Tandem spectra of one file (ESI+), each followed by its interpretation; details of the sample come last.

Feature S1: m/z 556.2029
TOP	394.1500 [C19H24NO8+]
HIGH	202.1073 [C9H16NO4+]
MID	556.2020 [precursor], 165.0550 [C9H9O3+], 184.0971 [C9H14NO3+], 334.8312, 193.0495 [C10H9O4+]
LOW	334.8826, 423.0360, 538.1945, 103.9203
Best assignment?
Best ion formula, uncertain: C25H34NO13+. Confidence 0.83. RT 2.6 min.

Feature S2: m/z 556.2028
TOP	394.1493 [C19H24NO8+]
HIGH	202.1075 [C9H16NO4+]
MID	184.0968 [C9H14NO3+], 556.2037 [precursor], 165.0542 [C9H9O3+], 334.8307, 193.0497 [C10H9O4+]
LOW	423.0759, 513.7232, 82.9190, 538.1943, 550.0751, 102.9541, 71.0703
What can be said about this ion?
Best ion formula, uncertain: C25H34NO13+. Confidence 0.83. RT 2.7 min.

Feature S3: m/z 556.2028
TOP	394.1498 [C19H24NO8+]
HIGH	202.1076 [C9H16NO4+]
MID	556.2028 [precursor], 184.0968 [C9H14NO3+], 165.0547 [C9H9O3+], 193.0500 [C10H9O4+]
LOW	376.1389, 147.0446, 211.0606
What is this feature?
Best ion formula, uncertain: C25H34NO13+. Confidence 0.83. RT 3.2 min.

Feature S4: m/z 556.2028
TOP	394.1497 [C19H24NO8+]
HIGH	202.1076 [C9H16NO4+], 556.2026 [precursor]
MID	184.0971 [C9H14NO3+], 165.0549 [C9H9O3+], 193.0497 [C10H9O4+]
LOW	211.0601, 147.0448, 376.1420
What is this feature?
Best ion formula, uncertain: C25H34NO13+. Confidence 0.83. RT 3.3 min.

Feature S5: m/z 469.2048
TOP	469.2056 [precursor], 289.1411 [C15H22NaO4+]
HIGH	203.0527 [C6H12NaO6+]
MID	425.1773 [C19H30NaO9+]
LOW	411.9400, 248.9115, 198.7670
Annotation?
Likely formula C21H34O10 ([M+Na]+, ion C21H34NaO10+). Class: Prenol lipids. Confidence 0.98. RT 3.3 min.

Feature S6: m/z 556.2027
TOP	394.1497 [C19H24NO8+]
HIGH	202.1074 [C9H16NO4+]
MID	556.2050 [precursor], 184.0968 [C9H14NO3+], 165.0546 [C9H9O3+], 193.0495 [C10H9O4+]
LOW	147.0446, 211.0601
Annotation?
Best ion formula, uncertain: C25H34NO13+. Confidence 0.83. RT 3.3 min.

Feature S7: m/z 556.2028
TOP	394.1497 [C19H24NO8+]
HIGH	202.1075 [C9H16NO4+]
MID	556.2028 [precursor], 184.0969 [C9H14NO3+], 165.0546 [C9H9O3+], 193.0497 [C10H9O4+]
LOW	161.0597, 147.0444, 131.0494, 137.0598
Annotation?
Best ion formula, uncertain: C25H34NO13+. Confidence 0.83. RT 3.4 min.

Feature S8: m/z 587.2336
TOP	213.1276 [C15H17O+]
HIGH	389.1597 [C21H25O7+], 407.1706 [C21H27O8+], 185.1324 [C14H17+]
MID	425.1808 [C21H29O9+], 334.8101, 363.1441 [C19H23O7+], 371.1523, 195.1166 [C15H15+]
LOW	171.1175 [C13H15+], 187.1116 [C13H15O+], 334.8506, 365.9289, 334.8757
Best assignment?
Likely formula C27H38O14 ([M+H]+, ion C27H39O14+). Confidence 0.73. RT 3.4 min.

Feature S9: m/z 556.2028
TOP	394.1498 [C19H24NO8+]
HIGH	202.1075 [C9H16NO4+]
MID	556.2020 [precursor], 184.0971 [C9H14NO3+], 165.0547 [C9H9O3+], 193.0498 [C10H9O4+]
LOW	334.8149, 161.0598, 211.0602, 137.0596, 131.0493
Best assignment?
Ion formula C25H34NO13+; adduct and structure open. Confidence 0.94. RT 3.4 min.

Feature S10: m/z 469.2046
TOP	469.2058 [precursor]
MID	307.1520 [C15H24NaO5+], 425.1767 [C19H30NaO9+], 289.1422 [C15H22NaO4+], 203.0530 [C6H12NaO6+]
LOW	427.7243, 132.8449, 271.1317 [C15H20NaO3+], 354.1016, 142.1718, 159.0927
Annotation?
Likely formula C21H34O10 ([M+Na]+, ion C21H34NaO10+). Confidence 0.93. RT 3.4 min.

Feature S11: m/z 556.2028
TOP	394.1498 [C19H24NO8+]
HIGH	202.1074 [C9H16NO4+]
MID	556.2002 [precursor], 165.0543 [C9H9O3+], 184.0970 [C9H14NO3+], 193.0500 [C10H9O4+], 161.0600 [C10H9O2+], 137.0600 [C8H9O2+]
LOW	163.0757 [C10H11O2+], 334.7721, 179.0703, 334.8259, 334.7333, 311.1295
Identity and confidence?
Ion formula C25H34NO13+; adduct and structure open. Confidence 0.94. RT 3.4 min.

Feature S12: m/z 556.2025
TOP	394.1500 [C19H24NO8+]
HIGH	202.1075 [C9H16NO4+], 556.2033 [precursor]
MID	165.0546 [C9H9O3+], 161.0601 [C10H9O2+], 184.0970 [C9H14NO3+], 163.0754 [C10H11O2+], 193.0495 [C10H9O4+], 137.0597 [C8H9O2+], 131.0495 [C9H7O+], 334.7812
LOW	334.8207, 179.0702 [C10H11O3+], 147.0437
Best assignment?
Ion formula C25H34NO13+; adduct and structure open. Confidence 0.94. RT 3.4 min.

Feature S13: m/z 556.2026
TOP	394.1499 [C19H24NO8+]
HIGH	202.1073 [C9H16NO4+]
MID	556.2002 [precursor], 161.0596 [C10H9O2+], 137.0595 [C8H9O2+], 163.0755 [C10H11O2+], 334.7961, 193.0502 [C10H9O4+], 165.0550 [C9H9O3+], 184.0972 [C9H14NO3+], 131.0495 [C9H7O+], 179.0708 [C10H11O3+]
LOW	424.1953 [C21H30NO8+], 147.0445
Best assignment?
Ion formula C25H34NO13+; adduct and structure open. Confidence 0.94. RT 3.4 min.

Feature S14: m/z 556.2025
TOP	394.1499 [C19H24NO8+]
HIGH	202.1074 [C9H16NO4+], 556.2004 [precursor]
MID	184.0968 [C9H14NO3+], 161.0599 [C10H9O2+], 131.0494 [C9H7O+], 163.0755 [C10H11O2+], 137.0602 [C8H9O2+], 193.0497 [C10H9O4+], 165.0542 [C9H9O3+], 334.8195
LOW	311.1273 [C19H19O4+], 147.0444 [C9H7O2+], 334.7818
What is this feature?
Ion formula C25H34NO13+; adduct and structure open. Confidence 0.94. RT 3.5 min.

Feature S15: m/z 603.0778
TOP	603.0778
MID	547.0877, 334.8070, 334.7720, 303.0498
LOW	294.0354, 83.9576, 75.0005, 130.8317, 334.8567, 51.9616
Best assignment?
Unassigned. RT 3.6 min.

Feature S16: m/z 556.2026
TOP	556.2021 [precursor], 394.1501 [C19H24NO8+], 193.0498 [C10H9O4+]
HIGH	165.0547 [C9H9O3+], 538.1940 [C25H32NO12+], 184.0966 [C9H14NO3+], 137.0599 [C8H9O2+], 376.1389 [C19H22NO7+], 202.1082 [C9H16NO4+]
MID	189.0911 [C12H13O2+], 163.0758 [C10H11O2+], 161.0596 [C10H9O2+], 147.0441 [C9H7O2+], 341.1400 [C20H21O5+]
What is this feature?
Ion formula C25H34NO13+; adduct and structure open. Confidence 0.97. RT 3.6 min.

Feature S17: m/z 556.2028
TOP	556.2023 [precursor], 394.1494 [C19H24NO8+], 165.0550 [C9H9O3+], 193.0496 [C10H9O4+]
HIGH	184.0973 [C9H14NO3+], 538.1913 [C25H32NO12+], 161.0597 [C10H9O2+], 137.0597 [C8H9O2+], 376.1391 [C19H22NO7+]
MID	163.0753 [C10H11O2+], 202.1076 [C9H16NO4+], 211.0603 [C10H11O5+], 334.8311, 131.0489 [C9H7O+]
Annotation?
Ion formula C25H34NO13+; adduct and structure open. Confidence 0.97. RT 3.6 min.

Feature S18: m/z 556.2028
TOP	556.2031 [precursor], 538.1921 [C25H32NO12+], 394.1497 [C19H24NO8+]
HIGH	184.0969 [C9H14NO3+], 165.0549 [C9H9O3+], 193.0498 [C10H9O4+], 376.1394 [C19H22NO7+], 202.1076 [C9H16NO4+]
MID	520.1805 [C25H30NO11+], 211.0601 [C10H11O5+], 337.0923 [C16H17O8+], 137.0599 [C8H9O2+], 147.0440 [C9H7O2+], 127.0393 [C6H7O3+]
Annotation?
Ion formula C25H34NO13+; adduct and structure open. Confidence 0.97. RT 3.6 min.

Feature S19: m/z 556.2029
TOP	394.1497 [C19H24NO8+]
HIGH	556.2025 [precursor], 202.1074 [C9H16NO4+], 184.0969 [C9H14NO3+]
MID	165.0545 [C9H9O3+], 193.0496 [C10H9O4+], 538.1920 [C25H32NO12+], 147.0442 [C9H7O2+], 376.1387 [C19H22NO7+]
LOW	85.0290 [C4H5O2+], 211.0604 [C10H11O5+], 163.0752 [C10H11O2+], 161.0602, 131.0494
Which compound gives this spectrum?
Best ion formula, uncertain: C25H34NO13+. Confidence 0.83. RT 3.7 min.

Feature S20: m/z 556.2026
TOP	394.1498 [C19H24NO8+]
HIGH	202.1075 [C9H16NO4+]
MID	184.0970 [C9H14NO3+], 556.2027 [precursor], 165.0547 [C9H9O3+], 193.0497 [C10H9O4+]
LOW	147.0441, 211.0603
Best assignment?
Best ion formula, uncertain: C25H34NO13+. Confidence 0.83. RT 3.7 min.

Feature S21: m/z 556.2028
TOP	394.1495 [C19H24NO8+]
HIGH	202.1074 [C9H16NO4+]
MID	184.0969 [C9H14NO3+], 556.2026 [precursor], 165.0547 [C9H9O3+], 193.0496 [C10H9O4+]
LOW	147.0441
Which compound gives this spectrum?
Best ion formula, uncertain: C25H34NO13+. Confidence 0.83. RT 3.7 min.

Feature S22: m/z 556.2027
TOP	394.1500 [C19H24NO8+]
HIGH	202.1075 [C9H16NO4+]
MID	556.2028 [precursor], 184.0970 [C9H14NO3+], 165.0549 [C9H9O3+], 193.0498 [C10H9O4+]
LOW	147.0440
What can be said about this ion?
Best ion formula, uncertain: C25H34NO13+. Confidence 0.83. RT 3.7 min.

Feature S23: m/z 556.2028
TOP	394.1499 [C19H24NO8+]
HIGH	202.1074 [C9H16NO4+]
MID	556.2023 [precursor], 184.0969 [C9H14NO3+], 193.0495 [C10H9O4+], 165.0546 [C9H9O3+]
LOW	147.0443, 538.1890, 85.0289
Which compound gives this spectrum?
Best ion formula, uncertain: C25H34NO13+. Confidence 0.83. RT 3.7 min.

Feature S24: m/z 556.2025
TOP	394.1498 [C19H24NO8+]
MID	556.2010 [precursor], 202.1075 [C9H16NO4+], 424.1979 [C21H30NO8+], 161.0598 [C10H9O2+], 137.0598 [C8H9O2+], 165.0547 [C9H9O3+], 163.0752 [C10H11O2+]
LOW	193.0499 [C10H9O4+], 131.0494, 184.0970, 147.0442, 179.0705, 311.1284
Annotation?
Ion formula C25H34NO13+; adduct and structure open. Confidence 0.94. RT 3.8 min.

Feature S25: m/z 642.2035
TOP	394.1499 [C19H24NO8+]
HIGH	202.1075 [C9H16NO4+]
MID	642.2023 [precursor], 184.0969 [C9H14NO3+], 193.0498 [C10H9O4+], 165.0547 [C9H9O3+]
LOW	127.0391, 211.0598, 376.1385
Identity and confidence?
Best ion formula, uncertain: C28H36NO16+. Confidence 0.58. RT 4.0 min.

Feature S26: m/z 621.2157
TOP	621.2158 [precursor]
MID	459.1629 [C22H28NaO9+], 395.1309 [C17H24NaO9+], 381.1166, 232.0704 [C11H13NaO4+•], 334.7915
LOW	205.0472 [C9H10NaO4+], 249.0746 [C11H14NaO5+], 334.8264, 63.9228
Annotation?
Likely formula C28H38O14 ([M+Na]+, ion C28H38NaO14+). Class: Lignan glycosides. Confidence 0.97. RT 4.0 min.
Possible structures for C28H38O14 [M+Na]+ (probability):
0.44 COc1cc(C=CCO)cc(OC)c1OC(CO)C(O)c1cc(OC)c(OC2OC(CO)C(O)C(O)C2O)c(OC)c1
0.04 COc1cc(C(O)C(COC2OC(CO)C(O)C(O)C2O)Oc2c(OC)cc(CC=CO)cc2OC)cc(OC)c1O
0.04 COc1cc(OC(CO)C(O)c2cc(OC)c(OC3OC(CO)C(O)C(O)C3O)c(OC)c2)c(OC)cc1C=CCO
0.48 none of these

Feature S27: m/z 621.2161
TOP	621.2149 [precursor]
HIGH	459.1653
MID	381.1162 [C16H22NaO9+], 334.8156, 395.1336, 232.0711 [C11H13NaO4+•], 205.0479 [C9H10NaO4+], 334.7791
LOW	71.0499 [C4H7O+], 191.8782, 209.2672, 82.9226
Identity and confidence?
Likely formula C28H38O14 ([M+Na]+, ion C28H38NaO14+). Class: Lignan glycosides. Confidence 0.93. RT 4.0 min.
Possible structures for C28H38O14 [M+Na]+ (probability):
0.44 COc1cc(C=CCO)cc(OC)c1OC(CO)C(O)c1cc(OC)c(OC2OC(CO)C(O)C(O)C2O)c(OC)c1
0.04 COc1cc(C(O)C(COC2OC(CO)C(O)C(O)C2O)Oc2c(OC)cc(CC=CO)cc2OC)cc(OC)c1O
0.04 COc1cc(OC(CO)C(O)c2cc(OC)c(OC3OC(CO)C(O)C(O)C3O)c(OC)c2)c(OC)cc1C=CCO
0.48 none of these

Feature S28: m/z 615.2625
TOP	615.2624 [precursor]
HIGH	453.2099 [C21H34NaO9+]
MID	365.1054 [C12H22NaO11+], 571.2362
LOW	273.1465 [C15H22NaO3+], 203.0531 [C6H12NaO6+], 240.1599, 472.7809, 409.1824 [C19H30NaO8+], 156.1223, 174.9715 [CH3O10+], 64.9891
What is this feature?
Likely formula C27H44O14 ([M+Na]+, ion C27H44NaO14+). Class: Prenol lipids. Confidence 0.96. RT 4.1 min.

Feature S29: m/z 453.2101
TOP	453.2098 [precursor]
HIGH	203.0527 [C6H12NaO6+], 391.2091 [C20H32NaO6+]
MID	273.1464 [C15H22NaO3+], 435.1973 [C21H32NaO8+], 407.2036 [C20H32NaO7+]
LOW	179.0681 [C8H12NaO3+], 409.1842, 255.1359 [C15H20NaO2+], 289.1419 [C15H22NaO4+], 403.1491, 339.6945
Identity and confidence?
Ion formula C21H34NaO9+; adduct and structure open. Possibly formed in the source. Confidence 0.99. RT 4.1 min.

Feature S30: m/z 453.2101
TOP	453.2105 [precursor]
MID	203.0523 [C6H12NaO6+], 391.2084 [C20H32NaO6+], 273.1466 [C15H22NaO3+]
LOW	339.0265, 435.1999 [C21H32NaO8+], 403.1513, 179.0678 [C8H12NaO3+], 255.1358 [C15H20NaO2+], 409.1825 [C19H30NaO8+], 212.1094, 291.1594 [C17H23O4+], 437.0717, 421.1620
Annotation?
Ion formula C21H34NaO9+; adduct and structure open. Possibly formed in the source. Confidence 0.99. RT 4.1 min.

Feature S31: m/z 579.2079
TOP	579.2065 [precursor], 167.0704 [C9H11O3+], 387.1437 [C21H23O7+]
HIGH	417.1550 [C22H25O8+], 233.0813 [C13H13O4+], 181.0495 [C9H9O4+]
MID	235.0970 [C13H15O4+], 173.0599 [C11H9O2+], 205.0855 [C12H13O3+], 147.0440 [C9H7O2+]
LOW	216.0160, 70.9264
Which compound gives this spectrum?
Ion formula C28H35O13+; adduct and structure open. Class: Lignan glycosides. Confidence 1.00. RT 4.1 min.

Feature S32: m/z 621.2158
TOP	621.2156 [precursor]
HIGH	459.1631 [C22H28NaO9+]
MID	381.1161 [C16H22NaO9+], 395.1314 [C17H24NaO9+], 232.0704 [C11H13NaO4+•], 205.0475 [C9H10NaO4+], 249.0736 [C11H14NaO5+]
LOW	411.1277, 393.1161 [C17H22NaO9+], 459.2270, 305.0981, 591.2095, 367.0998, 121.1203
Best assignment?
Likely formula C28H38O14 ([M+Na]+, ion C28H38NaO14+). Class: Lignan glycosides. Confidence 0.99. RT 4.1 min.
Possible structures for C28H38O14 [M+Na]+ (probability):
0.44 COc1cc(C=CCO)cc(OC)c1OC(CO)C(O)c1cc(OC)c(OC2OC(CO)C(O)C(O)C2O)c(OC)c1
0.04 COc1cc(C(O)C(COC2OC(CO)C(O)C(O)C2O)Oc2c(OC)cc(CC=CO)cc2OC)cc(OC)c1O
0.04 COc1cc(OC(CO)C(O)c2cc(OC)c(OC3OC(CO)C(O)C(O)C3O)c(OC)c2)c(OC)cc1C=CCO
0.48 none of these

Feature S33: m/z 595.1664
TOP	303.0501 [C15H11O7+], 287.0552 [C15H11O6+]
MID	85.0290 [C4H5O2+], 71.0499 [C4H7O+], 449.1081 [C21H21O11+], 129.0549 [C6H9O3+]
LOW	433.1133 [C21H21O10+]
Best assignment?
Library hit: Quercetin-3,7-O-alpha-L-dirhamnopyranoside; C27H30O15; [M+H]+; CC1OC(Oc2cc(O)c3c(=O)c(OC4OC(C)C(O)C(O)C4O)c(-c4ccc(O)c(O)c4)oc3c2)C(O)C(O)C1O. Stereochemistry is not determined. Compound class: Phenylpropanoids and polyketides > Flavonoids. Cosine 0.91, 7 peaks. RT 4.2 min.

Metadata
Species: Arnoglossum plantagineum
Mass spectrometer: Orbitrap Fusion
Study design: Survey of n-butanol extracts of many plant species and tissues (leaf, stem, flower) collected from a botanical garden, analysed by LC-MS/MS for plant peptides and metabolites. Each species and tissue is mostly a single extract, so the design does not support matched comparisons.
Setting: botanical garden, adult live plants
Material: flower
Dataset: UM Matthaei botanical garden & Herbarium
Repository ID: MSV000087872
